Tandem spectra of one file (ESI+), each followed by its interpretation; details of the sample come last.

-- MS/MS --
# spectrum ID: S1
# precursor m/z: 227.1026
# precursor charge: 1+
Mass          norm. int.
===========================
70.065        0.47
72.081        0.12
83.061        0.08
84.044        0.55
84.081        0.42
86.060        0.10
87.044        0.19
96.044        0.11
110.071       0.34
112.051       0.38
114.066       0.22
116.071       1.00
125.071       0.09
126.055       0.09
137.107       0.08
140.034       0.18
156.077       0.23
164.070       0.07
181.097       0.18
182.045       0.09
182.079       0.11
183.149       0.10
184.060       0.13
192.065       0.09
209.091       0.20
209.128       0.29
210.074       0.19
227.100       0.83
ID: Not annotated. Eluted at 0.4 min.

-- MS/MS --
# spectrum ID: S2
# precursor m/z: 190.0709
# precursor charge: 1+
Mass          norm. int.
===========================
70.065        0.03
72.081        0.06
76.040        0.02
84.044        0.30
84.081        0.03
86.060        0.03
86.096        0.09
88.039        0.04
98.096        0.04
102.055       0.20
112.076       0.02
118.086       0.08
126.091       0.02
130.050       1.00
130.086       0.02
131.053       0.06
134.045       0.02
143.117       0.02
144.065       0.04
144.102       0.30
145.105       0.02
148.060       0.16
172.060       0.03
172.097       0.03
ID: Level 2: N-acetyl-dl-glutamic acid | C7H11NO5 | [M+H]+ | CC(=O)NC(CCC(=O)O)C(=O)O. (Carboxylic acids and derivatives). Eluted at 0.4 min.
Fragment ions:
- m/z 70.065 C4H8N+ loss of C3H4O5
- m/z 72.081 C4H10N+ loss of C3H2O5
- m/z 84.044 C4H6NO+ loss of C3H6O4
- m/z 84.081 C5H10N+ loss of C2H2O5
- m/z 86.060 C4H8NO+ loss of C3H4O4
- m/z 88.039 C3H6NO2+ loss of C4H6O3
- m/z 102.055 C4H8NO2+ loss of C3H4O3
- m/z 112.076 C6H10NO+ loss of CH2O4
- m/z 118.086 C5H12NO2+ loss of C2O3
- m/z 130.050 C5H8NO3+ loss of C2H4O2
- m/z 134.045 C4H8NO4+ loss of C3H4O
- m/z 144.065 C6H10NO3+ loss of CH2O2
- m/z 148.060 C5H10NO4+ loss of C2H2O
- m/z 172.060 C7H10NO4+ loss of H2O

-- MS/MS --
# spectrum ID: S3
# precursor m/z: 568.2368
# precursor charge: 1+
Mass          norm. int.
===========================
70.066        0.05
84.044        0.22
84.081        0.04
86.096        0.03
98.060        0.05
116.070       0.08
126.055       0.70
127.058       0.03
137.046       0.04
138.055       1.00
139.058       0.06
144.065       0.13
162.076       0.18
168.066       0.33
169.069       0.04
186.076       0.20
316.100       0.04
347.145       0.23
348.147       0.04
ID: Likely formula C22H37N3O14 ([M+H]+, ion C22H38N3O14+). Likely class: Organooxygen compounds. Eluted at 0.5 min.
Fragment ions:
- m/z 70.066 C4H8N+
- m/z 84.044 C4H6NO+
- m/z 84.081 C5H10N+
- m/z 98.060 C5H8NO+
- m/z 116.070 C5H10NO2+
- m/z 126.055 C6H8NO2+
- m/z 138.055 C7H8NO2+
- m/z 144.065 C6H10NO3+
- m/z 162.076 C6H12NO4+
- m/z 168.066 C8H10NO3+
- m/z 186.076 C8H12NO4+
- m/z 347.145 C14H23N2O8+
Candidates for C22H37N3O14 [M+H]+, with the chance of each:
- (NAG)(NAM)-A, CC(=O)NC1C(OC2C(CO)OC(O)C(NC(C)=O)C2OC(C)C(=O)NC(C)C(=O)O)OC(CO)C(O)C1O (0.11)
- CC(=O)NC1C(O)OC(CO)C(OC2OC(CO)C(O)C(OC(C)C(=O)NC(C)C(=O)O)C2NC(C)=O)C1O (in silico) (0.05)
- not listed (0.84)

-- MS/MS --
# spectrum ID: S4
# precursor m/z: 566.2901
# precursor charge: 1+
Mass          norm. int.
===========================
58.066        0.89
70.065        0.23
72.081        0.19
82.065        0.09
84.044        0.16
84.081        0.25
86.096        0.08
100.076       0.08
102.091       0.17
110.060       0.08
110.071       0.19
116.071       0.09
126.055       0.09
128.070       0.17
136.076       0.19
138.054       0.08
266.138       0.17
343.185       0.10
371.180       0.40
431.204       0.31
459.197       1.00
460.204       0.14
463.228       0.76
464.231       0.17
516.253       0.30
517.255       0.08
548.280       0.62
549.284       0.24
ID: Formula only (level 4): C29H36FN7O4, [M+H]+. Eluted at 0.5 min.
Fragment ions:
- m/z 58.066 C3H8N+
- m/z 70.065 C4H8N+
- m/z 72.081 C4H10N+
- m/z 82.065 C5H8N+
- m/z 84.044 C4H6NO+
- m/z 84.081 C5H10N+
- m/z 86.096 C5H12N+
- m/z 100.076 C5H10NO+
- m/z 102.091 C5H12NO+
- m/z 110.060 C6H8NO+
- m/z 110.071 C5H8N3+
- m/z 116.071 C5H10NO2+
- m/z 126.055 C6H8NO2+
- m/z 128.070 C6H10NO2+
- m/z 136.076 C8H10NO+
- m/z 138.054 C7H8NO2+
- m/z 459.197 C27H26FN3O3+•
- m/z 460.204 C27H27FN3O3+ loss of C2H10N4O
- m/z 463.228 C27H30FN3O3+•
- m/z 516.253 C28H31FN7O2+ loss of CH6O2
- m/z 548.280 C29H35FN7O3+ loss of H2O

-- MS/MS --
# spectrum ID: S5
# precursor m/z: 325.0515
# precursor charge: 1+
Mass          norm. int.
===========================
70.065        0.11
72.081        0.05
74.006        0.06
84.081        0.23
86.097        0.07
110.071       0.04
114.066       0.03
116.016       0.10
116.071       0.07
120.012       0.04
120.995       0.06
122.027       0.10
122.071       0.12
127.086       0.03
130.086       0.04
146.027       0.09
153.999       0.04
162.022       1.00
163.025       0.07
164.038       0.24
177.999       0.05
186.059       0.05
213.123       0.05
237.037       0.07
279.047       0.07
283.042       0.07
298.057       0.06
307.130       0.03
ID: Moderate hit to N,N'-Diacetyl-L-cystine, O=C(C)NC(CSSCC(NC(C)=O)C(=O)O)C(=O)O; C10H16N2O6S2 as [M+H]+. The formula is firmer than the structure. Class: Organic acids and derivatives > Carboxylic acids and derivatives. Eluted at 0.7 min.
Fragment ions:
- m/z 74.006 C2H4NS+
- m/z 116.016 C4H6NOS+
- m/z 120.012 C3H6NO2S+
- m/z 120.995 C3H5O3S+
- m/z 122.027 C3H8NO2S+
- m/z 146.027 C5H8NO2S+ loss of C5H9NO4S
- m/z 153.999 C3H8NO2S2+ loss of C7H9NO4
- m/z 162.022 C5H8NO3S+ loss of C5H9NO3S
- m/z 164.038 C5H10NO3S+ loss of C5H7NO3S
- m/z 177.999 C5H8NO2S2+ loss of C5H9NO4
- m/z 237.037 C7H13N2O3S2+ loss of C3H4O3
- m/z 279.047 C9H15N2O4S2+ loss of CH2O2
- m/z 283.042 C8H15N2O5S2+ loss of C2H2O

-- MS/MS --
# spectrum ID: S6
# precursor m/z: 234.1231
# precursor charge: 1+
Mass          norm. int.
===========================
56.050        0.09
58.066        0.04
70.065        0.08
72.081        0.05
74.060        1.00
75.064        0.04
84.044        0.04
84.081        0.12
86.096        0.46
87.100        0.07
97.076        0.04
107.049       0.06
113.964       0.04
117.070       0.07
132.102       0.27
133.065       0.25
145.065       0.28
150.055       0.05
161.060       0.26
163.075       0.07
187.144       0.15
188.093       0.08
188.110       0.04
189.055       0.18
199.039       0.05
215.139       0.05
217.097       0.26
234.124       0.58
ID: Ion formula C12H16N3O2+; adduct and structure open. Eluted at 0.7 min.
Fragment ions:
- m/z 56.050 C3H6N+ loss of C9H10N2O2
- m/z 58.066 C3H8N+ loss of C9H8N2O2
- m/z 70.065 C4H8N+ loss of C8H8N2O2
- m/z 72.081 C4H10N+ loss of C8H6N2O2
- m/z 74.060 C3H8NO+ loss of C9H8N2O
- m/z 84.044 C4H6NO+ loss of C8H10N2O
- m/z 84.081 C5H10N+ loss of C7H6N2O2
- m/z 86.096 C5H12N+ loss of C7H4N2O2
- m/z 107.049 C7H7O+ loss of C5H9N3O
- m/z 117.070 C9H9+ loss of C3H7N3O2
- m/z 133.065 C9H9O+ loss of C3H7N3O
- m/z 145.065 C10H9O+ loss of C2H7N3O
- m/z 150.055 C8H8NO2+ loss of C4H8N2
- m/z 161.060 C10H9O2+ loss of C2H7N3
- m/z 163.075 C10H11O2+ loss of C2H5N3
- m/z 217.097 C12H13N2O2+ loss of NH3
- m/z 234.124 C12H16N3O2+ precursor

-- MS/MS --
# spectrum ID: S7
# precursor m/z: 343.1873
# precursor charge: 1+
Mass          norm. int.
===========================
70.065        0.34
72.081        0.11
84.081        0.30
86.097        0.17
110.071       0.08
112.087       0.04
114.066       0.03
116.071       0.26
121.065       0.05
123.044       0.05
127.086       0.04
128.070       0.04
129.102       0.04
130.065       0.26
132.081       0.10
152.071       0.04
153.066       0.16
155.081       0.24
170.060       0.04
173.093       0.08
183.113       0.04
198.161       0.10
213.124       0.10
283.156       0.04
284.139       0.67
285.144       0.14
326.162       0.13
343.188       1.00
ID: Likely formula C17H22N6O2 ([M+H]+, ion C17H23N6O2+). Eluted at 1.0 min.
Fragment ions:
- m/z 70.065 C4H8N+
- m/z 72.081 C4H10N+
- m/z 84.081 C5H10N+
- m/z 86.097 C5H12N+
- m/z 110.071 C5H8N3+
- m/z 112.087 C5H10N3+
- m/z 114.066 C4H8N3O+
- m/z 116.071 C5H10NO2+
- m/z 121.065 C8H9O+
- m/z 123.044 C7H7O2+
- m/z 127.086 C6H11N2O+
- m/z 128.070 C6H10NO2+
- m/z 129.102 C6H13N2O+
- m/z 130.065 C9H8N+
- m/z 132.081 C9H10N+
- m/z 152.071 C8H10NO2+ loss of C9H13N5
- m/z 153.066 C7H9N2O2+ loss of C10H14N4
- m/z 155.081 C7H11N2O2+ loss of C10H12N4
- m/z 170.060 C11H8NO+ loss of C6H15N5O
- m/z 183.113 C9H15N2O2+ loss of C8H8N4
- m/z 283.156 C16H19N4O+ loss of CH4N2O
- m/z 284.139 C16H18N3O2+ loss of CH5N3
- m/z 326.162 C17H20N5O2+ loss of NH3
- m/z 343.188 C17H23N6O2+ precursor
Candidates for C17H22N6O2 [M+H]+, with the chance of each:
- NC(N)=NCCCC1NC(=O)C(Cc2c[nH]c3ccccc23)NC1=O (0.50)
- not listed (0.50)

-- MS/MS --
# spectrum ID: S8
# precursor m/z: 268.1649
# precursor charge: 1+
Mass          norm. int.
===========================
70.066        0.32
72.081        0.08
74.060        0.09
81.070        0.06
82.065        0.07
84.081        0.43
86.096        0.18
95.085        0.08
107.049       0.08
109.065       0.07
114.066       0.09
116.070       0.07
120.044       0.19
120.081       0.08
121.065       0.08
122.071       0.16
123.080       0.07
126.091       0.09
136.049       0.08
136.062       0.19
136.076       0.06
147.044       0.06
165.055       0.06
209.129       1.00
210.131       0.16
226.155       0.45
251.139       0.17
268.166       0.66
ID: Ion formula probably C13H22N3O3+. Eluted at 1.2 min.
Fragment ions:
- m/z 70.066 C4H8N+ loss of C9H14N2O3
- m/z 72.081 C4H10N+ loss of C9H12N2O3
- m/z 74.060 C3H8NO+ loss of C10H14N2O2
- m/z 81.070 C6H9+ loss of C7H13N3O3
- m/z 82.065 C5H8N+ loss of C8H14N2O3
- m/z 84.081 C5H10N+ loss of C8H12N2O3
- m/z 86.096 C5H12N+ loss of C8H10N2O3
- m/z 95.085 C7H11+ loss of C6H11N3O3
- m/z 107.049 C7H7O+ loss of C6H15N3O2
- m/z 109.065 C7H9O+ loss of C6H13N3O2
- m/z 114.066 C4H8N3O+ loss of C9H14O2
- m/z 116.070 C5H10NO2+ loss of C8H12N2O
- m/z 120.044 C7H6NO+ loss of C6H16N2O2
- m/z 120.081 C8H10N+ loss of C5H12N2O3
- m/z 121.065 C8H9O+ loss of C5H13N3O2
- m/z 122.071 C6H8N3+ loss of C7H14O3
- m/z 123.080 C8H11O+ loss of C5H11N3O2
- m/z 126.091 C7H12NO+ loss of C6H10N2O2
- m/z 136.076 C8H10NO+ loss of C5H12N2O2
- m/z 147.044 C9H7O2+ loss of C4H15N3O
- m/z 165.055 C9H9O3+ loss of C4H13N3
- m/z 209.129 C11H17N2O2+ loss of C2H5NO
- m/z 226.155 C11H20N3O2+ loss of C2H2O
- m/z 251.139 C13H19N2O3+ loss of NH3
- m/z 268.166 C13H22N3O3+ precursor

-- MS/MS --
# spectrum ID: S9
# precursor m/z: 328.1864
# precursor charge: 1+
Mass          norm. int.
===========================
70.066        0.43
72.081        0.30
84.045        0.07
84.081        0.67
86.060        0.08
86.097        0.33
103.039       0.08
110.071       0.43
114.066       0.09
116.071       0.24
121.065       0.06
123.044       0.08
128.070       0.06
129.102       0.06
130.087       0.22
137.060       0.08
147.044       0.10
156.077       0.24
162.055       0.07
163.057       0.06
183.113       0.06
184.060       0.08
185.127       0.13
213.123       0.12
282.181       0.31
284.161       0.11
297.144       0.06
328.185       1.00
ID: Likely formula C15H25N3O5 ([M+H]+, ion C15H26N3O5+). Eluted at 1.3 min.
Fragment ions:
- m/z 70.066 C4H8N+
- m/z 72.081 C4H10N+
- m/z 84.045 C4H6NO+
- m/z 84.081 C5H10N+
- m/z 86.060 C4H8NO+
- m/z 86.097 C5H12N+
- m/z 103.039 C4H7O3+
- m/z 110.071 C5H8N3+
- m/z 114.066 C4H8N3O+
- m/z 116.071 C5H10NO2+
- m/z 121.065 C8H9O+
- m/z 123.044 C7H7O2+
- m/z 128.070 C6H10NO2+
- m/z 129.102 C6H13N2O+ loss of C9H13NO4
- m/z 130.087 C6H12NO2+ loss of C9H14N2O3
- m/z 137.060 C8H9O2+ loss of C7H17N3O3
- m/z 147.044 C9H7O2+ loss of C6H19N3O3
- m/z 156.077 C6H10N3O2+ loss of C9H16O3
- m/z 162.055 C9H8NO2+ loss of C6H18N2O3
- m/z 183.113 C9H15N2O2+ loss of C6H11NO3
- m/z 184.060 C8H10NO4+ loss of C7H16N2O
- m/z 213.123 C10H17N2O3+ loss of C5H9NO2
- m/z 282.181 C14H24N3O3+ loss of CH2O2
- m/z 284.161 C13H22N3O4+ loss of C2H4O
- m/z 297.144 C14H21N2O5+ loss of CH5N
- m/z 328.185 C15H26N3O5+ precursor

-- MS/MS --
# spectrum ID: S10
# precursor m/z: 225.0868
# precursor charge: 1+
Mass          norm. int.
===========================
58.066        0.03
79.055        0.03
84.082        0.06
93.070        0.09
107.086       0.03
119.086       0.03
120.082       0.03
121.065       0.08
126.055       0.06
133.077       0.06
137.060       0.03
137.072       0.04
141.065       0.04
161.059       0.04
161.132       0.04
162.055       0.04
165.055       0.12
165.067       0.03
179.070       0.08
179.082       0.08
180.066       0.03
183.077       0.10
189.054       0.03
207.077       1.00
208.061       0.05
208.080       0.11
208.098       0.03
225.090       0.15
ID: Likely formula C10H12N2O4 ([M+H]+, ion C10H13N2O4+). Eluted at 1.5 min.
Fragment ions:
- m/z 84.082 C5H10N+ loss of C5H3NO4
- m/z 93.070 C7H9+ loss of C3H4N2O4
- m/z 121.065 C8H9O+ loss of C2H4N2O3
- m/z 126.055 C6H8NO2+ loss of C4H5NO2
- m/z 133.077 C8H9N2+ loss of C2H4O4
- m/z 137.072 C7H9N2O+ loss of C3H4O3
- m/z 141.065 C6H9N2O2+ loss of C4H4O2
- m/z 165.055 C9H9O3+ loss of CH4N2O
- m/z 179.082 C9H11N2O2+ loss of CH2O2
- m/z 183.077 C8H11N2O3+ loss of C2H2O
- m/z 207.077 C10H11N2O3+ loss of H2O
- m/z 208.061 C10H10NO4+ loss of NH3

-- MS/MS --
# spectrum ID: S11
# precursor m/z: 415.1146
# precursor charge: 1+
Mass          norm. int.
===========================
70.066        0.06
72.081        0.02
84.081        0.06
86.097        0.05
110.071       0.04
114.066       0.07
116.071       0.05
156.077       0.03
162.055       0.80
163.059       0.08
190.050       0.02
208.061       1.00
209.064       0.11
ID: Ion formula C20H19N2O8+; adduct and structure open. Eluted at 1.5 min.
Fragment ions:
- m/z 70.066 C4H8N+
- m/z 84.081 C5H10N+
- m/z 116.071 C5H10NO2+
- m/z 162.055 C9H8NO2+
- m/z 208.061 C10H10NO4+

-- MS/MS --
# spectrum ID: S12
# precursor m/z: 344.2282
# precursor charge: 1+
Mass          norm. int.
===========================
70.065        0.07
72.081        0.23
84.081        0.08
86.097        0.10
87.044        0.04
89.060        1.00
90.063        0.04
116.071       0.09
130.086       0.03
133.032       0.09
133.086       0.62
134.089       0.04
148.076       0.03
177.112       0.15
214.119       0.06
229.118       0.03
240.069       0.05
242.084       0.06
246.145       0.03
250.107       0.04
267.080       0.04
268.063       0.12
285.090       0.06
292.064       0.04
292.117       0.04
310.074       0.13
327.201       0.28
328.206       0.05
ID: Ion formula C14H34NO8+; adduct and structure open. Likely class: Organooxygen compounds. Eluted at 1.8 min.
Fragment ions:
- m/z 89.060 C4H9O2+
- m/z 133.086 C6H13O3+
- m/z 177.112 C8H17O4+ loss of C6H17NO4
- m/z 327.201 C14H31O8+ loss of NH3

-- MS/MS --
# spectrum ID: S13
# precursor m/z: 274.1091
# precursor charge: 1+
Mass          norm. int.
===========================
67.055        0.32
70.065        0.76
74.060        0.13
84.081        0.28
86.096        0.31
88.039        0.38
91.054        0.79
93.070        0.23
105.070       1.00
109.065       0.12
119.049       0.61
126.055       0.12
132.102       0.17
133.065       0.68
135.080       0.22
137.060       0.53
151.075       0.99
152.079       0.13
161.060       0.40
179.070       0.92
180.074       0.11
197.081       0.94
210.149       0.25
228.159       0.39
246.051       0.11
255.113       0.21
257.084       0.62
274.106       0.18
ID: Ion formula C12H20NO4S+; adduct and structure open. Eluted at 1.9 min.
Fragment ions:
- m/z 67.055 C5H7+
- m/z 70.065 C4H8N+
- m/z 74.060 C3H8NO+
- m/z 84.081 C5H10N+ loss of C7H10O4S
- m/z 86.096 C5H12N+ loss of C7H8O4S
- m/z 88.039 C3H6NO2+ loss of C9H14O2S
- m/z 91.054 C7H7+ loss of C5H13NO4S
- m/z 93.070 C7H9+ loss of C5H11NO4S
- m/z 105.070 C8H9+ loss of C4H11NO4S
- m/z 109.065 C7H9O+ loss of C5H11NO3S
- m/z 119.049 C8H7O+ loss of C4H13NO3S
- m/z 126.055 C6H8NO2+ loss of C6H12O2S
- m/z 132.102 C6H14NO2+ loss of C6H6O2S
- m/z 133.065 C9H9O+ loss of C3H11NO3S
- m/z 135.080 C9H11O+ loss of C3H9NO3S
- m/z 137.060 C8H9O2+ loss of C4H11NO2S
- m/z 151.075 C9H11O2+ loss of C3H9NO2S
- m/z 161.060 C10H9O2+ loss of C2H11NO2S
- m/z 179.070 C10H11O3+ loss of C2H9NOS
- m/z 197.081 C10H13O4+ loss of C2H7NS
- m/z 210.149 C12H20NO2+ loss of O2S
- m/z 257.084 C12H17O4S+ loss of NH3

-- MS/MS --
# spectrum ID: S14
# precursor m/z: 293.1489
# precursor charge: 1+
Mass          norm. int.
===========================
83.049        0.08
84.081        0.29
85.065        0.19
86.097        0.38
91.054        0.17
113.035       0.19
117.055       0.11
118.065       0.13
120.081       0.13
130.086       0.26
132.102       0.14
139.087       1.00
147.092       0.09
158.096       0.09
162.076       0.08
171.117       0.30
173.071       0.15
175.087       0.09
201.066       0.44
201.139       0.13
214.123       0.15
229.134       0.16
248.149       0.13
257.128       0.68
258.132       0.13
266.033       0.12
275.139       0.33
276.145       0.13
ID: Likely formula C15H20N2O4 ([M+H]+, ion C15H21N2O4+). Eluted at 1.9 min.
Fragment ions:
- m/z 83.049 C5H7O+
- m/z 84.081 C5H10N+
- m/z 85.065 C5H9O+
- m/z 86.097 C5H12N+
- m/z 91.054 C7H7+
- m/z 113.035 C4H5N2O2+ loss of C11H16O2
- m/z 117.055 C5H9O3+ loss of C10H12N2O
- m/z 118.065 C8H8N+ loss of C7H13NO4
- m/z 120.081 C8H10N+ loss of C7H11NO4
- m/z 130.086 C6H12NO2+ loss of C9H9NO2
- m/z 132.102 C6H14NO2+ loss of C9H7NO2
- m/z 139.087 C7H11N2O+ loss of C8H10O3
- m/z 147.092 C9H11N2+ loss of C6H10O4
- m/z 158.096 C11H12N+ loss of C4H9NO4
- m/z 162.076 C6H12NO4+ loss of C9H9N
- m/z 171.117 C13H15+ loss of C2H6N2O4
- m/z 173.071 C10H9N2O+ loss of C5H12O3
- m/z 175.087 C10H11N2O+ loss of C5H10O3
- m/z 201.139 C13H17N2+ loss of C2H4O4
- m/z 214.123 C14H16NO+ loss of CH5NO3
- m/z 229.134 C14H17N2O+ loss of CH2O2 + H2O
- m/z 257.128 C15H17N2O2+ loss of 2 H2O
- m/z 275.139 C15H19N2O3+ loss of H2O

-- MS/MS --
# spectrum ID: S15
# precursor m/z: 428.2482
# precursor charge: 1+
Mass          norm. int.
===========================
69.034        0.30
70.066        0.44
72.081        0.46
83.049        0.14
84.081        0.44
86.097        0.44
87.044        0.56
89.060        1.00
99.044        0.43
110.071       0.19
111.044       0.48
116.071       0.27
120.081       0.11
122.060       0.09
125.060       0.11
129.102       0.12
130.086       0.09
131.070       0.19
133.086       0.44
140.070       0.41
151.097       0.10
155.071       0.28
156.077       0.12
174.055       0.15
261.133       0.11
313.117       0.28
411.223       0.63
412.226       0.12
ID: Ion formula C18H38NO10+; adduct and structure open. Eluted at 2.0 min.
Fragment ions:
- m/z 69.034 C4H5O+
- m/z 83.049 C5H7O+
- m/z 87.044 C4H7O2+
- m/z 89.060 C4H9O2+
- m/z 99.044 C5H7O2+
- m/z 111.044 C6H7O2+
- m/z 125.060 C7H9O2+
- m/z 131.070 C6H11O3+
- m/z 133.086 C6H13O3+
- m/z 151.097 C6H15O4+
- m/z 155.071 C8H11O3+
- m/z 174.055 C10H8NO2+
- m/z 411.223 C18H35O10+ loss of NH3

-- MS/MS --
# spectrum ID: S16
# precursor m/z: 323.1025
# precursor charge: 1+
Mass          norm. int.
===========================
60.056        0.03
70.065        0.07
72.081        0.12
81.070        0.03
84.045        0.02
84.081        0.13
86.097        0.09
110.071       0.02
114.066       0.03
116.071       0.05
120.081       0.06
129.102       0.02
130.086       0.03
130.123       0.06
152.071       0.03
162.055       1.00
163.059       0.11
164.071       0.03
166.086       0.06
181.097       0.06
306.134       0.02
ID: Ion formula C18H15N2O4+; adduct and structure open. Eluted at 2.0 min.
Fragment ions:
- m/z 70.065 C4H8N+
- m/z 120.081 C8H10N+
- m/z 162.055 C9H8NO2+ loss of C9H7NO2

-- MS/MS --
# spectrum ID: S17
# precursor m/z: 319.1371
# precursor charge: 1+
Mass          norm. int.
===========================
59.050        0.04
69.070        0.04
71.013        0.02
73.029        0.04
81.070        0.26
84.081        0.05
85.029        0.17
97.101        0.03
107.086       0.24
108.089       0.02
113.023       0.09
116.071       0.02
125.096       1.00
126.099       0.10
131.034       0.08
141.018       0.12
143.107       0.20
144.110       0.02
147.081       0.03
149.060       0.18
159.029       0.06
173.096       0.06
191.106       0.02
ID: Ion formula C14H23O8+; adduct and structure open. Eluted at 2.1 min.
Fragment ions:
- m/z 59.050 C3H7O+
- m/z 73.029 C3H5O2+
- m/z 81.070 C6H9+
- m/z 85.029 C4H5O2+
- m/z 107.086 C8H11+
- m/z 113.023 C5H5O3+
- m/z 125.096 C8H13O+ loss of C6H10O7
- m/z 131.034 C5H7O4+ loss of C9H16O4
- m/z 141.018 C6H5O4+ loss of C8H18O4
- m/z 143.107 C8H15O2+ loss of C6H8O6
- m/z 149.060 C9H9O2+ loss of C5H14O6
- m/z 159.029 C6H7O5+ loss of C8H16O3
- m/z 173.096 C12H13O+ loss of C2H10O7

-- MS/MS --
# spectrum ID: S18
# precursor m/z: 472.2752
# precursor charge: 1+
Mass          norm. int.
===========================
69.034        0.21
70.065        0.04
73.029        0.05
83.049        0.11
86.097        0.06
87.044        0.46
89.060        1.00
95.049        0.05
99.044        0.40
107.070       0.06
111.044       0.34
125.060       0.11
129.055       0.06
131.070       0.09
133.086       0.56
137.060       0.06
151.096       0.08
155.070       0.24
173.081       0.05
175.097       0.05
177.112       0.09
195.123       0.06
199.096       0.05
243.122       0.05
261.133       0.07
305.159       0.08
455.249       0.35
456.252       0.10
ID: Likely formula C20H38O11 ([M+NH4]+, ion C20H42NO11+). Eluted at 2.1 min.
Fragment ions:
- m/z 69.034 C4H5O+
- m/z 73.029 C3H5O2+
- m/z 83.049 C5H7O+
- m/z 87.044 C4H7O2+
- m/z 89.060 C4H9O2+
- m/z 95.049 C6H7O+
- m/z 99.044 C5H7O2+
- m/z 107.070 C4H11O3+
- m/z 111.044 C6H7O2+
- m/z 125.060 C7H9O2+
- m/z 129.055 C6H9O3+
- m/z 131.070 C6H11O3+
- m/z 133.086 C6H13O3+
- m/z 137.060 C8H9O2+
- m/z 151.096 C6H15O4+
- m/z 155.070 C8H11O3+
- m/z 173.081 C8H13O4+
- m/z 175.097 C8H15O4+
- m/z 177.112 C8H17O4+
- m/z 195.123 C8H19O5+
- m/z 199.096 C10H15O4+
- m/z 243.122 C12H19O5+
- m/z 455.249 C20H39O11+ loss of NH3
Candidates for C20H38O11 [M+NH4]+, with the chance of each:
- OCCOCCOCCOCCOC1COC2C(OCCOCCOCCO)COC12 (in silico) (0.12)
- OCCOCCOCCOCCOC=COC=COCCOCCOCCOCCO (in silico) (0.03)
- not listed (0.85)

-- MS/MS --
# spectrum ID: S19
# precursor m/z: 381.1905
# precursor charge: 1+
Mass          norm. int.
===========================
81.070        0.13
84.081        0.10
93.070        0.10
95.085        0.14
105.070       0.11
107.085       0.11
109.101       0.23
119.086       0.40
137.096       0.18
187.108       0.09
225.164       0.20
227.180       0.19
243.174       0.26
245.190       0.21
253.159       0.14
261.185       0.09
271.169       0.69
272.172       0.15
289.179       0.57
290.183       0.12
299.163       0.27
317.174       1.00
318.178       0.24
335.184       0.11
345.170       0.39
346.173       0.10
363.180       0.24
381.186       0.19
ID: Formula only (level 4): ion C20H29O7+; adduct uncertain. Eluted at 2.1 min.
Fragment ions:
- m/z 81.070 C6H9+
- m/z 93.070 C7H9+
- m/z 95.085 C7H11+
- m/z 105.070 C8H9+
- m/z 107.085 C8H11+
- m/z 109.101 C8H13+
- m/z 119.086 C9H11+
- m/z 137.096 C9H13O+
- m/z 225.164 C17H21+ loss of C3H8O7
- m/z 227.180 C17H23+ loss of C3H6O7
- m/z 243.174 C17H23O+ loss of C3H6O6
- m/z 245.190 C17H25O+ loss of C3H4O6
- m/z 253.159 C18H21O+ loss of C2H8O6
- m/z 261.185 C17H25O2+ loss of C3H4O5
- m/z 271.169 C18H23O2+ loss of C2H6O5
- m/z 289.179 C18H25O3+ loss of C2H4O4
- m/z 299.163 C19H23O3+ loss of CH6O4
- m/z 317.174 C19H25O4+ loss of CH2O2 + H2O
- m/z 335.184 C19H27O5+ loss of CH2O2
- m/z 345.170 C20H25O5+ loss of 2 H2O
- m/z 363.180 C20H27O6+ loss of H2O

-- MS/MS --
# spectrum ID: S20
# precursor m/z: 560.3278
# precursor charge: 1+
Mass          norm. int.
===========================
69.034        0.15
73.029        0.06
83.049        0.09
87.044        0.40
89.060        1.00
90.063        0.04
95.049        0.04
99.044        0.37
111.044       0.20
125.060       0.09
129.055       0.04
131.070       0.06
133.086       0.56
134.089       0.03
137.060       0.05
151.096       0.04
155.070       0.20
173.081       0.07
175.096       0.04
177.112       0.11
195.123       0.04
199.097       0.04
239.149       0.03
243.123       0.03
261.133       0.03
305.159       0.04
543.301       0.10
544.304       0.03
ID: Likely formula C24H46O13 ([M+NH4]+, ion C24H50NO13+). Eluted at 2.3 min.
Fragment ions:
- m/z 69.034 C4H5O+
- m/z 73.029 C3H5O2+
- m/z 83.049 C5H7O+
- m/z 87.044 C4H7O2+
- m/z 89.060 C4H9O2+
- m/z 95.049 C6H7O+
- m/z 99.044 C5H7O2+
- m/z 111.044 C6H7O2+
- m/z 125.060 C7H9O2+
- m/z 129.055 C6H9O3+
- m/z 131.070 C6H11O3+
- m/z 133.086 C6H13O3+
- m/z 137.060 C8H9O2+
- m/z 151.096 C6H15O4+
- m/z 155.070 C8H11O3+
- m/z 173.081 C8H13O4+
- m/z 177.112 C8H17O4+
- m/z 199.097 C10H15O4+
- m/z 305.159 C14H25O7+
- m/z 543.301 C24H47O13+ loss of NH3

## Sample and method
Organism or sample type: Mus musculus
MS platform: Q Exactive
Study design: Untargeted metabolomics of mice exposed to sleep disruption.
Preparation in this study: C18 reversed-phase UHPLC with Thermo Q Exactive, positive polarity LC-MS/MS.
Strain: C57BL/6N
Treatment: sleep disruption (group not specified)
Method: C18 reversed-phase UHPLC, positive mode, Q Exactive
Study: ONR MouseStudy
